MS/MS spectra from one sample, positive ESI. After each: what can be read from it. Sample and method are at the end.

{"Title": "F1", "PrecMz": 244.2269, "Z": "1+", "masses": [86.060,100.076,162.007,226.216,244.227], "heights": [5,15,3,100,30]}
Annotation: Peaks explained: 226.216 C14H28NO+, 100.076 C5H10NO+, 86.060 C4H8NO+. Likely formula C14H29NO2 ([M+H]+, ion C14H30NO2+). Estimated probability 0.95. Retention time: 7.5 min.

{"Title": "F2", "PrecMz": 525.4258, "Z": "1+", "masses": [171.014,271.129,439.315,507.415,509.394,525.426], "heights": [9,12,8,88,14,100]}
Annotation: Peaks explained: 509.394 C29H53N2O5+, 507.415 C30H55N2O4+. Ion C30H57N2O5+; neutral C30H56N2O5, RDBE 4; structure open. Retention time: 13.0 min.

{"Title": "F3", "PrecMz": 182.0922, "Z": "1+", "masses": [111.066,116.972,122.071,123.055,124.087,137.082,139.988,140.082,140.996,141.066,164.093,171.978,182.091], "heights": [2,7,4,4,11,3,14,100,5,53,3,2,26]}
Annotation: Main product ions: 141.066 C6H9N2O2+, 140.082 C6H10N3O+, 124.087 C6H10N3+, 122.071 C6H8N3+. Composition C8H12N3O2+; not identified further. Estimated probability 0.99. Retention time: 12.8 min.

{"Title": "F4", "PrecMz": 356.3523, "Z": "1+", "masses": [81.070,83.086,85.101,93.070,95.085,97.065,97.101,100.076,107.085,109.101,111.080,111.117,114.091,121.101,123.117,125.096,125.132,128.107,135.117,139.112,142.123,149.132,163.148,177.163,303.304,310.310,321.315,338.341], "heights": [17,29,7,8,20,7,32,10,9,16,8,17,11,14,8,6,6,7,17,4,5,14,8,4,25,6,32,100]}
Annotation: Fragments: 338.341 C22H44NO+, 321.315 C22H41O+, 97.101 C7H13+. Composition C22H46NO2+; not identified further. Likely class: Fatty Acyls. Estimated probability 1.00. Retention time: 11.1 min.

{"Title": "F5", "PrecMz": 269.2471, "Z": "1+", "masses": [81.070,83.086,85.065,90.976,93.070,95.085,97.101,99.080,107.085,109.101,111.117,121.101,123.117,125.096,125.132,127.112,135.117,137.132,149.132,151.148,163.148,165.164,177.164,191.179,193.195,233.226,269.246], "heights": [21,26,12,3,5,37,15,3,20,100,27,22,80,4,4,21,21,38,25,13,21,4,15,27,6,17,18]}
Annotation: Fragment formulas: 137.132 C10H17+, 123.117 C9H15+, 109.101 C8H13+. Likely formula C17H32O2 ([M+H]+, ion C17H33O2+). Estimated probability 0.83. Retention time: 10.5 min.

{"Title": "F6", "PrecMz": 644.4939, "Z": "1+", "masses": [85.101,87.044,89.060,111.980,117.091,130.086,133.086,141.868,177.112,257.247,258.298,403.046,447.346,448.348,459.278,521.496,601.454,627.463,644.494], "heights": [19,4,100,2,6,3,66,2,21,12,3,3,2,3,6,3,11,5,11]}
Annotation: Peaks explained: 257.247 C16H33O2+, 177.112 C8H17O4+, 133.086 C6H13O3+, 117.091 C6H13O2+, 89.060 C4H9O2+, 85.101 C6H13+. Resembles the [M+NH4]+ spectrum of Polidocanol (CCCCCCCCCCCCOCCOCCOCCOCCOCCOCCOCCOCCOCCO, m/z 600.4681); the precursor differs by +C2H4O. Ion C32H70NO11+, neutral C32H66O11. The formula is firmer than the structure. Retention time: 10.8 min.

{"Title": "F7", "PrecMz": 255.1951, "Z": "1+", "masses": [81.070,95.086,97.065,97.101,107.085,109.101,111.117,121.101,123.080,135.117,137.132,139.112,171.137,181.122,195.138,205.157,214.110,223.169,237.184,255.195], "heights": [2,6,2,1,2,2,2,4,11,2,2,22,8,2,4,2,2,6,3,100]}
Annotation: Fragment formulas: 223.169 C14H23O2+, 195.138 C12H19O2+, 171.137 C10H19O2+, 139.112 C9H15O+, 123.080 C8H11O+, 95.086 C7H11+. Composition C15H27O3+; not identified further. Estimated probability 1.00. Retention time: 10.1 min.

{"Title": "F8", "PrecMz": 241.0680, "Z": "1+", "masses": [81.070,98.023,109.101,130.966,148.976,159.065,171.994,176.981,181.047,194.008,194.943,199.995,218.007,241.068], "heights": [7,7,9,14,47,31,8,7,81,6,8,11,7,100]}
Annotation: Main product ions: 181.047 C7H10NaO4+, 159.065 C7H11O4+, 81.070 C6H9+. triacetin, CC(=O)OCC(COC(C)=O)OC(C)=O or a close isomer (C9H14O6, [M+Na]+). Likely class: Glycerolipids. Estimated probability 0.92. Retention time: 1.1 min.
Ranked candidates for C9H14O6 [M+Na]+: triacetin, CC(=O)OCC(COC(C)=O)OC(C)=O: 43% | other: 57%

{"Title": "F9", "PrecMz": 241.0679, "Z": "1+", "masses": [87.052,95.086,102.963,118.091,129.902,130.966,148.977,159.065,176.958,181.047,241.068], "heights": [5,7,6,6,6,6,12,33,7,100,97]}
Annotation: Assigned ions: 181.047 C7H10NaO4+, 159.065 C7H11O4+, 95.086 C7H11+. triacetin, CC(=O)OCC(COC(C)=O)OC(C)=O or a close isomer (C9H14O6, [M+Na]+). Likely class: Glycerolipids. Estimated probability 0.93. Retention time: 1.7 min.
Ranked candidates for C9H14O6 [M+Na]+: triacetin, CC(=O)OCC(COC(C)=O)OC(C)=O: 44% | other: 56%

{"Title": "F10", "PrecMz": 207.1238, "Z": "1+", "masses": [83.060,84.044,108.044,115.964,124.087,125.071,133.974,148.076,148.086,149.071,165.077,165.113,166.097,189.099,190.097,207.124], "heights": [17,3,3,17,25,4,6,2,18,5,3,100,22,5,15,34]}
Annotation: Composition C10H15N4O+; not identified further. Estimated probability 0.95. Retention time: 12.9 min.

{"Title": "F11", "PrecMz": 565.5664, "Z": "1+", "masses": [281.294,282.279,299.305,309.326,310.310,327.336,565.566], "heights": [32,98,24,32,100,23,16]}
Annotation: Main product ions: 310.310 C20H40NO+, 309.326 C20H41N2+, 282.279 C18H36NO+. Composition C36H73N2O2+; not identified further. Likely class: Fatty Acyls. Estimated probability 1.00. Retention time: 12.2 min.

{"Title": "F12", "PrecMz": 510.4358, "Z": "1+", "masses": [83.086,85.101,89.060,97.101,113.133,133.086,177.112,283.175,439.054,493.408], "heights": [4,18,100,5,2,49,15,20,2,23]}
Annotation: Peaks explained: 493.408 C27H57O7+, 283.175 C12H27O7+, 85.101 C6H13+. Likely formula C27H56O7 ([M+NH4]+, ion C27H60NO7+). Likely class: Organooxygen compounds. Estimated probability 0.97. Retention time: 11.5 min.
Ranked candidates for C27H56O7 [M+NH4]+: CCCCCCCCCCCCCCCOCCOCCOCCOCCOCCOCCO: 50% | other: 50%

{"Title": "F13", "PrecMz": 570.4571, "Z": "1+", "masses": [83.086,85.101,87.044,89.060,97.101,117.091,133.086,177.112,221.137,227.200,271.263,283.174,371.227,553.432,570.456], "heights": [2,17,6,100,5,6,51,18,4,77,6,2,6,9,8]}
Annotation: Fragments: 553.432 C29H61O9+, 227.200 C14H27O2+, 177.112 C8H17O4+, 133.086 C6H13O3+, 89.060 C4H9O2+, 85.101 C6H13+. Likely formula C29H60O9 ([M+NH4]+, ion C29H64NO9+). Likely class: Organooxygen compounds. Estimated probability 0.95. Retention time: 11.1 min.
Ranked candidates for C29H60O9 [M+NH4]+: CCCCCCCCCCCCCOCCOCCOCCOCCOCCOCCOCCOCCO: 30% | CC(C)CCCCCCCCCCOCCOCCOCCOCCOCCOCCOCCOCCO: 7% | other: 63%

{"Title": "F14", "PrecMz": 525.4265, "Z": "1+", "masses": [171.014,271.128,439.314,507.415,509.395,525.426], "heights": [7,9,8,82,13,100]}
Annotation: Fragment formulas: 509.395 C29H53N2O5+, 507.415 C30H55N2O4+, 439.314 C24H43N2O5+, 271.128 C12H19N2O5+. Level 4: C30H56N2O5 | [M+H]+. Retention time: 10.3 min.

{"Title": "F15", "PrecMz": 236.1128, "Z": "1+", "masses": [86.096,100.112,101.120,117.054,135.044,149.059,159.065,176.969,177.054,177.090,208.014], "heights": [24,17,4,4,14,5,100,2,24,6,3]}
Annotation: Peaks explained: 159.065 C7H11O4+, 135.044 C8H7O2+, 117.054 C5H9O3+. Composition C9H18NO6+; not identified further. Estimated probability 1.00. Retention time: 0.6 min.

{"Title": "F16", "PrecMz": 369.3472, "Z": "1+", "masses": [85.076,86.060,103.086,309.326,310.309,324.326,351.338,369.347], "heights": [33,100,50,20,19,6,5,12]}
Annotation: Main product ions: 103.086 C4H11N2O+, 86.060 C4H8NO+. Likely formula C22H44N2O2 ([M+H]+, ion C22H45N2O2+). Estimated probability 0.98. Retention time: 11.4 min.
Ranked candidates for C22H44N2O2 [M+H]+: CCCCCCCCCCCCCCCCCC(=O)NCCNC(C)=O (in silico): 17% | other: 83%

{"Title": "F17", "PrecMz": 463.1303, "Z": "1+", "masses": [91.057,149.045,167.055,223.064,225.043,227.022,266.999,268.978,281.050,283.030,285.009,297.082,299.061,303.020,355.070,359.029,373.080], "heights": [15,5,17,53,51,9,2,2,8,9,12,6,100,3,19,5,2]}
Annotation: Assigned ions: 359.029 C17H9F2N2O3S+, 91.057 C4H11S+. Composition C23H22F3N2O3S+; not identified further. Estimated probability 0.92. Retention time: 10.9 min.

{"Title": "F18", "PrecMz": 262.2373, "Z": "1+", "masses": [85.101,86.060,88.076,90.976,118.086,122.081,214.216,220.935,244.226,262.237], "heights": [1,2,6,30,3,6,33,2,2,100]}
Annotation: Peaks explained: 244.226 C14H30NO2+, 214.216 C13H28NO+, 122.081 C4H12NO3+, 118.086 C5H12NO2+, 88.076 C4H10NO+, 86.060 C4H8NO+. Composition C14H32NO3+; not identified further. Likely class: Organonitrogen compounds. Estimated probability 0.94. Retention time: 7.4 min.
Ranked candidates for C14H32NO3 [M]+: CCCCCCCCCC[N+](O)(CCO)CCO (in silico): 15% | other: 85%
